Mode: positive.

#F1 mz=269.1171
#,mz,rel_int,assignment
1,107.0494,4,C7H7O+
2,121.0646,7,C8H9O+
3,157.0612,5,
4,175.0754,100,C11H11O2+
5,251.1069,38,C17H15O2+
6,269.1170,63,precursor
The ion is C17H17O3+. It comes off at 246 s.

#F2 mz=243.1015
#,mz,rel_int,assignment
1,105.0699,15,C8H9+
2,107.0492,53,C7H7O+ hydroxybenzyl
3,123.0440,88,C7H7O2+
4,133.0648,100,C9H9O+
5,134.0683,5,
6,149.0599,5,C9H9O2+ (piece *C1COc2cc(O)ccc2C1)
7,243.1022,9,precursor
C15H14O3, seen as [M+H]+. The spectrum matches Equol, Oc1ccc(C2COc3cc(O)ccc3C2)cc1 (MSI level 2). A positional isomer or stereoisomer could give the same spectrum. Belongs to Phenylpropanoids and polyketides > Isoflavonoids. It comes off at 249 s.

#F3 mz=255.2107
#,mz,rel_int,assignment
1,81.0700,4,C6H9+
2,107.0489,5,
3,131.0850,3,C10H11+
4,145.1012,17,C11H13+
5,159.1169,5,C12H15+
6,161.0962,19,
7,173.1327,22,C13H17+
8,199.1479,5,C15H19+
9,232.9285,5,
10,255.2108,100,precursor
The ion is C19H27+. It comes off at 250 s.
Chance of each structure for C19H30O2 [M+H-2H2O]+: 10% Androsterone, CC12CCC3C(CCC4CC(O)CCC43C)C1CCC2=O; 7% CC12C=CCC1C1C(O)CC3CC(O)CCC3(C)C1CC2; 83% not listed

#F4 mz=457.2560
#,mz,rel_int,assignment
1,81.0704,1,C6H9+
2,189.8126,1,
3,439.2448,25,C25H36NaO5+
4,440.2502,3,
5,457.2563,100,precursor
Ion C25H38NaO6+, likely [M+Na]+ of C25H38O6; structure open. Likely class: Prenol lipids. It comes off at 250 s.

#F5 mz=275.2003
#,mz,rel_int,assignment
1,67.0545,12,C5H7+
2,81.0701,12,C6H9+
3,91.0543,21,C7H7+
4,93.0700,12,C7H9+
5,105.0699,18,C8H9+
6,133.1016,21,C10H13+
7,145.1012,12,C11H13+
8,147.1170,18,C11H15+
9,149.0965,18,C10H13O+
10,275.2003,100,precursor
The ion is C18H27O2+. Likely class: Fatty Acyls. It comes off at 251 s.

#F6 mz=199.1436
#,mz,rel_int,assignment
1,69.0702,77,C5H9+
2,74.0967,22,C4H12N+
3,111.1172,13,C8H15+
4,138.1277,6,C9H16N+
5,139.1118,100,C9H15O+
6,156.1386,8,C9H18NO+
Ion C10H19N2O2+, likely [M+H]+ of C10H18N2O2; structure open. It comes off at 252 s.
Chance of each structure for C10H18N2O2 [M+H]+: 9% N-carbamoyl-2-ethylideneheptanamide, CC=C(CCCCC)C(=O)NC(N)=O; 9% 2-amino-5-hexyl-5-methyl-1,3-oxazol-4-one, CCCCCCC1(C)OC(N)=NC1=O; 82% not listed

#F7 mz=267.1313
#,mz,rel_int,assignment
1,83.0218,20,
2,157.0610,4,C6H9N2O3+
3,223.1422,18,C10H20N2NaO2+
4,250.1049,100,C11H17NNaO4+
5,267.1321,73,precursor
Ion C11H20N2NaO4+, likely [M+Na]+ of C11H20N2O4; structure open. It comes off at 253 s.
Chance of each structure for C11H20N2O4 [M+Na]+: 25% 2-(carbamoylcarbamoyl)-2-ethyl-3-methylhexanoic acid, CCCC(C)C(CC)(C(=O)O)C(=O)NC(N)=O; 75% not listed

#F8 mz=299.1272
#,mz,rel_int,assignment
1,107.0492,69,C7H7O+ (piece *Cc1cccc(O)c1)
2,133.0648,100,C9H9O+
3,134.0681,6,
4,145.0648,6,C10H9O+
5,149.0597,7,C9H9O2+
6,235.1117,8,C17H15O+
7,245.0959,8,C18H13O+
8,263.1065,21,C18H15O2+
9,281.1169,14,C18H17O3+
10,299.1273,8,precursor
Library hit: Enterolactone; C18H18O4; [M+H]+; O=C1OCC(Cc2cccc(O)c2)C1Cc1cccc(O)c1. Belongs to Furanoid lignans. It comes off at 253 s.

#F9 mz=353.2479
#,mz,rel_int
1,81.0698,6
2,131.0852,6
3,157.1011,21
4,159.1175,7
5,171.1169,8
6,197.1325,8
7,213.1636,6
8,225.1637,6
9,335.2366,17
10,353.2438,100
Unassigned. It comes off at 253 s.

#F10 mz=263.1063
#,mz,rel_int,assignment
1,119.0492,4,C8H7O+
2,135.0440,8,C8H7O2+
3,169.0649,5,C12H9O+
4,217.1018,7,C17H13+
5,233.0956,4,C17H13O+
6,235.1117,12,C17H15O+
7,245.0959,45,C18H13O+
8,246.0998,6,
9,248.0832,13,C17H12O2+•
10,263.1064,100,precursor
The ion is C18H15O2+. It comes off at 254 s.

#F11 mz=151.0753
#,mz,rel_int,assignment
1,55.0547,2,C4H7+
2,67.0545,8,C5H7+
3,81.0699,3,C6H9+
4,93.0698,2,C7H9+
5,95.0855,23,C7H11+
6,105.0699,5,C8H9+
7,108.0567,2,
8,123.0804,33,C8H11O+
9,124.0839,2,
10,151.0754,100,precursor
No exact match. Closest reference: 4-Methylcatechol, Cc1ccc(O)c(O)c1 ([M+H]+ 125.0597), shifted by +26.0157 (+C2H2). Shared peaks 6, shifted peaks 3. Formula C9H10O2, [M+H]+. Suggests C2H2 more (two carbons and a double bond). The link is tentative. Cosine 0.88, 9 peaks. It comes off at 255 s.

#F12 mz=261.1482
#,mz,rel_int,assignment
1,99.0441,39,C5H7O2+
2,101.0597,25,C5H9O2+
3,133.1013,24,C10H13+
4,147.0804,20,C10H11O+
5,159.0806,24,C11H11O+
6,199.1117,33,C14H15O+
7,201.1274,23,C14H17O+
8,215.1432,54,C15H19O+
9,243.1379,100,C16H19O2+
10,261.1484,69,precursor
Ion C16H21O3+, likely [M+H]+ of C16H20O3; structure open. It comes off at 255 s.
Chance of each structure: 7% CC(O)C=CC1C=CC(=O)C1=CCCCCCC(=O)O as [M+H-H2O]+; 5% CC=CCC1C=CC(=O)C1=CCC1CCCC(=O)O1 as [M+H]+; 88% not listed

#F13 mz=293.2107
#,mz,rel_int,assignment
1,67.0546,34,C5H7+
2,79.0544,21,C6H7+
3,81.0700,52,C6H9+
4,93.0699,28,C7H9+
5,95.0855,42,C7H11+
6,107.0855,22,C8H11+
7,109.1012,29,C8H13+
8,121.1012,31,C9H13+
9,275.2002,26,C18H27O2+
10,293.2107,100,precursor
The ion is C18H29O3+. Likely class: Fatty Acyls. It comes off at 255 s.

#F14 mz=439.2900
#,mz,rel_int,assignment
1,59.0496,100,C3H7O+
2,103.0753,8,C5H11O2+
3,117.0908,5,C6H13O2+
4,131.0703,79,C6H11O3+
Ion C21H43O9+, likely [M+H]+ of C21H42O9; structure open. Likely class: Organooxygen compounds. It comes off at 256 s.
Chance of each structure for C21H42O9 [M+H]+: 17% CC(O)COC(C)COC(C)COC(C)COC(C)COC(C)COC(C)C(=O)O (in silico); 8% CC(O)COC(C)COC(C)COC(C)COC(C)COC(C)COCCC(=O)O; 75% not listed

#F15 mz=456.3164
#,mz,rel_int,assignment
1,59.0496,77,C3H7O+
2,103.0755,17,C5H11O2+
3,117.0905,7,C6H13O2+
4,131.0702,100,C6H11O3+
5,151.9722,4,
Ion C21H46NO9+, likely [M+NH4]+ of C21H42O9; structure open. Likely class: Organooxygen compounds. It comes off at 257 s.
Chance of each structure for C21H42O9 [M+NH4]+: 15% CC(O)COC(C)COC(C)COC(C)COC(C)COC(C)COC(C)C(=O)O (in silico); 5% CC(O)COC(C)COC(C)COC(C)COC(C)COC(C)COCCC(=O)O; 80% not listed

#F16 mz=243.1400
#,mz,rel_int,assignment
1,107.0491,7,C7H7O+
2,123.0437,40,C7H7O2+
3,133.0649,46,C9H9O+
4,163.0755,8,C10H11O2+
5,183.1153,8,
6,199.1118,50,C14H15O+
7,201.1280,8,C14H17O+
8,215.1432,43,C15H19O+
9,225.1265,8,C16H17O+
10,243.1379,100,precursor
The ion is C16H19O2+. It comes off at 258 s.

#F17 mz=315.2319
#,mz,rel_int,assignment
1,81.0701,11,C6H9+
2,107.0855,7,C8H11+
3,109.1013,11,C8H13+
4,121.1008,8,C9H13+
5,133.1007,10,C10H13+
6,135.1167,8,C10H15+
7,145.1012,11,C11H13+
8,159.1175,7,C12H15+
9,297.2212,26,C21H29O+
10,315.2310,100,precursor
The ion is C21H31O2+. It comes off at 259 s.
Chance of each structure: 6% 5beta-dihydrodeoxycorticosterone, CC12CCC(=O)CC1CCC1C2CCC2(C)C(C(=O)CO)CCC12 as [M+H-H2O]+; 5% 3alpha,20alpha,21-Trihydroxy-5beta-pregnane-11-one, CC12CC(=O)C3C(CCC4CC(O)CCC43C)C1CCC2C(O)CO as [M+H-2H2O]+; 89% not listed

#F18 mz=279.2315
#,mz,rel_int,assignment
1,67.0546,56,C5H7+
2,69.0702,28,C5H9+
3,81.0700,95,C6H9+
4,95.0855,87,C7H11+
5,109.1011,53,C8H13+
6,121.1016,27,C9H13+
7,123.1172,30,C9H15+
8,135.1173,24,C10H15+
9,261.2205,39,C18H29O+
10,279.2332,100,precursor
The ion is C18H31O2+. Likely class: Fatty Acyls. It comes off at 261 s.

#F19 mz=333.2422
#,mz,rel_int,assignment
1,93.0699,9,C7H9+
2,107.0852,10,C8H11+
3,135.1167,12,C10H15+
4,149.1324,15,C11H17+
5,161.1323,10,C12H17+
6,175.1480,9,C13H19+
7,279.2103,10,C21H27+
8,297.2212,9,C21H29O+
9,315.2319,10,C21H31O2+
10,333.2422,100,precursor
Ion C21H33O3+, likely [M+H]+ of C21H32O3; structure open. Likely class: Steroids and steroid derivatives. It comes off at 262 s.
Chance of each structure for C21H32O3 [M+H]+: 10% CC12CCC3C(CCC4CC(O)CCC43C)C1CC=C2C(=O)CO (in silico); 7% Alfaxalone, CC(=O)C1CCC2C3CCC4CC(O)CCC4(C)C3C(=O)CC12C; 6% CC(=O)C1=CC(O)C2C3CCC4CC(O)CCC4(C)C3CCC12C; 4% CC(=O)C1CC2C3CCC4CC(O)CCC4(C)C3CCC2(C)C1=O; 3% CC(=O)C12OC1CC1C3CCC4CC(O)CCC4(C)C3CCC12C; 70% not listed

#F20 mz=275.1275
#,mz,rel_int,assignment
1,81.0700,1,C6H9+
2,105.0697,3,C8H9+
3,133.0646,13,C9H9O+
4,149.0599,2,C9H9O2+
5,151.0753,9,C9H11O2+
6,161.0597,3,C10H9O2+
7,162.0678,7,C10H10O2+•
8,179.0702,10,C10H11O3+
9,257.1179,5,C16H17O3+
10,275.1274,100,precursor
The ion is C16H19O4+. It comes off at 265 s.

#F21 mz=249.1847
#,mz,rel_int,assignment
1,67.0545,18,C5H7+
2,79.0544,17,C6H7+
3,81.0700,15,C6H9+
4,93.0699,38,C7H9+
5,107.0854,24,C8H11+
6,121.1011,81,C9H13+
7,123.0440,47,C7H7O2+
8,135.1167,30,C10H15+
9,137.0961,18,C9H13O+
10,249.1848,100,precursor
The ion is C16H25O2+. It comes off at 265 s.

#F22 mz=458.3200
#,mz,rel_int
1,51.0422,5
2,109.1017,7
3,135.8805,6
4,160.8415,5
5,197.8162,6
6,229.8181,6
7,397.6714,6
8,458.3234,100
Unassigned. It comes off at 267 s.

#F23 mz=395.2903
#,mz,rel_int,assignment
1,67.0547,16,C5H7+
2,70.0654,100,C4H8N+
3,87.0918,52,C4H11N2+
4,88.0759,15,C4H10NO+
5,95.0857,6,C7H11+
6,147.0802,5,C10H11O+
7,330.2424,19,C21H32NO2+
8,359.2693,37,C22H35N2O2+
9,377.2793,51,C22H37N2O3+
10,395.2912,23,precursor
Ion C22H39N2O4+, likely [M+H]+ of C22H38N2O4; structure open. It comes off at 270 s.

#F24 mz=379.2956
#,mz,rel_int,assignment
1,67.0547,7,C5H7+
2,72.0811,51,C4H10N+
3,81.0699,12,C6H9+
4,95.0854,18,C7H11+
5,107.0857,6,C8H11+
6,109.1011,15,C8H13+
7,344.2562,4,
8,361.2863,15,C22H37N2O2+
9,362.2677,6,C22H36NO3+
10,379.2961,100,precursor
Ion C22H39N2O3+, likely [M+H]+ of C22H38N2O3; structure open. It comes off at 270 s.

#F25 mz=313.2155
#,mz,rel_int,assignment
1,119.0856,65,C9H11+
2,133.1011,62,C10H13+
3,145.1014,32,C11H13+
4,157.1012,47,C12H13+
5,159.1168,34,C12H15+
6,171.1167,75,C13H15+
7,173.1324,23,C13H17+
8,185.1321,27,C14H17+
9,199.1477,26,C15H19+
10,313.2159,100,precursor
Ion formula probably C21H29O2+. It comes off at 270 s.

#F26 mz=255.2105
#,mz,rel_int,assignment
1,81.0701,11,C6H9+
2,93.0701,4,C7H9+
3,105.0698,8,C8H9+
4,145.1013,13,C11H13+
5,147.1168,4,C11H15+
6,159.1165,14,C12H15+
7,161.1322,4,C12H17+
8,173.1326,12,C13H17+
9,199.1479,10,C15H19+
10,255.2106,100,precursor
The ion is C19H27+. Likely class: Steroids and steroid derivatives. It comes off at 272 s.

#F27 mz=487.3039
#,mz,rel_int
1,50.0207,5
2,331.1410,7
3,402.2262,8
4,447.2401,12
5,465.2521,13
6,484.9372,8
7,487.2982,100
Unassigned. It comes off at 273 s.

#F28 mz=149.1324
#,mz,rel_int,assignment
1,67.0546,8,C5H7+
2,69.0701,9,C5H9+
3,79.0546,16,C6H7+
4,81.0700,24,C6H9+
5,91.0541,8,C7H7+
6,93.0699,60,C7H9+
7,107.0854,40,C8H11+
8,121.0645,3,
9,121.1009,22,C9H13+
10,149.1326,100,precursor
The ion is C11H17+. It comes off at 273 s.

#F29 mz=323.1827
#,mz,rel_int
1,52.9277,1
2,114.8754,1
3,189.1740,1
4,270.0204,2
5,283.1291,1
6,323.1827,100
No annotation. It comes off at 273 s.

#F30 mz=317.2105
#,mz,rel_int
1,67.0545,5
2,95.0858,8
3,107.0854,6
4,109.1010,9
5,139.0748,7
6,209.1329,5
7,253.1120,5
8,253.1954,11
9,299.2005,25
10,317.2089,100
Unassigned. It comes off at 275 s.

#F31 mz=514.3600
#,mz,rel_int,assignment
1,59.0496,88,C3H7O+
2,103.0755,16,C5H11O2+
3,117.0917,9,C6H13O2+
4,131.0703,100,C6H11O3+
Ion C24H52NO10+, likely [M+NH4]+ of C24H48O10; structure open. It comes off at 276 s.
Chance of each structure for C24H48O10 [M+NH4]+: 16% CC(O)COC(C)COC(C)COC(C)COC(C)COC(C)COC(C)COC(C)C(=O)O (in silico); 8% CC(O)COC(C)COC(C)COC(C)C(=O)OC(C)COC(C)COC(C)COC(C)CO; 4% CC(O)COC(C)COC(C)COC(C)COC(C)COC(C)COC(C)COCCC(=O)O; 72% not listed

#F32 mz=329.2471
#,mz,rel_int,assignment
1,107.0856,25,C8H11+
2,121.1011,26,C9H13+
3,135.1166,32,C10H15+
4,145.1012,24,C11H13+
5,147.1171,39,C11H15+
6,149.1322,24,C11H17+
7,161.1323,38,C12H17+
8,173.1324,33,C13H17+
9,255.2108,97,C19H27+
10,329.2469,100,precursor
The ion is C22H33O2+. Likely class: Steroids and steroid derivatives. It comes off at 279 s.

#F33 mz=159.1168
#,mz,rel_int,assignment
1,67.0545,3,C5H7+
2,91.0540,3,C7H7+
3,102.0912,5,
4,105.0698,5,C8H9+
5,117.0699,12,C9H9+
6,117.9597,5,
7,119.0855,3,C9H11+
8,131.0856,15,C10H11+
9,144.0934,11,C11H12+•
10,159.1169,100,precursor
The ion is C12H15+. It comes off at 281 s.

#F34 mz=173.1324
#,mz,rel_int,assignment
1,90.9034,4,
2,91.0542,3,C7H7+
3,117.0697,3,C9H9+
4,131.0855,25,C10H11+
5,131.9301,3,
6,145.1017,19,C11H13+
7,149.9406,14,
8,150.0141,10,
9,158.1092,11,C12H14+•
10,173.1325,100,precursor
The ion is C13H17+. It comes off at 282 s.
Chance of each structure for C13H18O [M+H-H2O]+: 10% 4,6,7-trimethyl-1,2,3,4-tetrahydronaphthalen-1-ol, Cc1cc2c(cc1C)C(O)CCC2C; 4% 2,2,4,7-tetramethyl-1,3-dihydroinden-1-ol, Cc1ccc(C)c2c1CC(C)(C)C2O; 86% not listed

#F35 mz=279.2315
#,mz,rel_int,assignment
1,67.0546,69,C5H7+
2,69.0702,12,C5H9+
3,81.0700,100,C6H9+
4,95.0855,91,C7H11+
5,107.0855,14,C8H11+
6,109.1011,47,C8H13+
7,121.1013,12,C9H13+
8,123.1165,30,C9H15+
9,219.0574,15,
10,279.2320,38,precursor
The ion is C18H31O2+. Likely class: Fatty Acyls. It comes off at 290 s.

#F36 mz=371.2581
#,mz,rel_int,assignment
1,81.0699,10,C6H9+
2,95.0855,15,C7H11+
3,135.1164,16,C10H15+
4,147.1164,10,C11H15+
5,157.1012,17,C12H13+
6,159.1164,19,C12H15+
7,175.1118,22,C12H15O+
8,335.2360,17,C24H31O+
9,353.2477,43,C24H33O2+
10,371.2581,100,precursor
The ion is C24H35O3+. Likely class: Steroids and steroid derivatives. It comes off at 291 s.

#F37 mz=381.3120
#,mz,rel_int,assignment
1,69.0702,8,C5H9+
2,72.0810,34,C4H10N+
3,95.0855,7,C7H11+
4,253.1953,7,C19H25+
5,275.1998,8,
6,292.2268,9,C18H30NO2+
7,346.2739,45,C22H36NO2+
8,363.2998,100,C22H39N2O2+
9,364.3077,8,
10,381.3126,43,precursor
Ion C22H41N2O3+, likely [M+H]+ of C22H40N2O3; structure open. It comes off at 292 s.

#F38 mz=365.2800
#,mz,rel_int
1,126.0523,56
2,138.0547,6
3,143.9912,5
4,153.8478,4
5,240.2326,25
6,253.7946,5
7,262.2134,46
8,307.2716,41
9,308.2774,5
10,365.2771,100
Unknown. It comes off at 294 s.

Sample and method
Species: Rattus
Acquired on: Q Exactive
Preparation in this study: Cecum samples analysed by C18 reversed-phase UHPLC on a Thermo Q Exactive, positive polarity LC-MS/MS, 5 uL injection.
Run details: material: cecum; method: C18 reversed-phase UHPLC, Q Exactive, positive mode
Title: SEED - Rat Cecum
